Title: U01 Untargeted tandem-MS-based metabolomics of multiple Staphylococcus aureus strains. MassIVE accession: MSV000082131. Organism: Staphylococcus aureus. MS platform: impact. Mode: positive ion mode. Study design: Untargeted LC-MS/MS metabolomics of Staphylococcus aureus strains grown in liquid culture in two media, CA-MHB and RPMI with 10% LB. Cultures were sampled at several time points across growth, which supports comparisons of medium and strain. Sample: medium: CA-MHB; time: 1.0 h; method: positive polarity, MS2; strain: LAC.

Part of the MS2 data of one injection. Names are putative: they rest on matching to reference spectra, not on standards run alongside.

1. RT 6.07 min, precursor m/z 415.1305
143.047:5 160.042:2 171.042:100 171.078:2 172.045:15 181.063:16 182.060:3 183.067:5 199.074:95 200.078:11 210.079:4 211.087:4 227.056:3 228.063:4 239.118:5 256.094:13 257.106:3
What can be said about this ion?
Level 2: nafcillin | C21H22N2O5S | [M+H]+ | CCOc1ccc2ccccc2c1C(=O)NC1C(=O)N2C1SC(C)(C)C2C(=O)O. Compound class: Carboxylic acids and derivatives.
Annotated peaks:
m/z 182.060 C12H8NO+
m/z 210.079 C7H16NO4S+
m/z 256.094 C15H14NO3+

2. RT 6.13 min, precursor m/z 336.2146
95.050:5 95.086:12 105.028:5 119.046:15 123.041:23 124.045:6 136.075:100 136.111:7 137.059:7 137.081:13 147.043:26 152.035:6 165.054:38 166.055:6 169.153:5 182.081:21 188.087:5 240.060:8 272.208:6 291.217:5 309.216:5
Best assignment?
Level 2: C10:0 N-Acyl Tyrosine | C19H29NO4 | [M+H]+ | Oc1ccc(CC(NC(=O)CCCCCCCCC)C(=O)O)cc1. (Organic acids and derivatives / Carboxylic acids and derivatives).
Annotated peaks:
m/z 95.050 C6H7O+
m/z 95.086 C7H11+
m/z 136.075 C8H10NO+ tyrosine immonium
m/z 147.043 C9H7O2+
m/z 165.054 C9H9O3+
m/z 182.081 C9H12NO3+

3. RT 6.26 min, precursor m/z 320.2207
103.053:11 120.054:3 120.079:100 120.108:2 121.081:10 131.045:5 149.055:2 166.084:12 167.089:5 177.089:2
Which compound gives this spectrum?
Phe-C10:0, C19H29NO3, [M+H]+, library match (level 2). SMILES C(CCCC)CCCCC(=O)NC(Cc1ccccc1)C(=O)O.
Annotated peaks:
m/z 103.053 C8H7+
m/z 120.079 C8H10N+ phenylalanine immonium
m/z 166.084 C9H12NO2+

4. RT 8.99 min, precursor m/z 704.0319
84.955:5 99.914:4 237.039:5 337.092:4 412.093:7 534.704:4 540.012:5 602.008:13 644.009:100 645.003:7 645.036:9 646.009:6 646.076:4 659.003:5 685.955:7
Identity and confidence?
Level 4: C18H21F2N5O20 | [M+K]+.
Annotated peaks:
m/z 645.036 C17H20F2KN4O18+ loss of CHNO2
m/z 646.076 C18H21FN5O20+ loss of FK
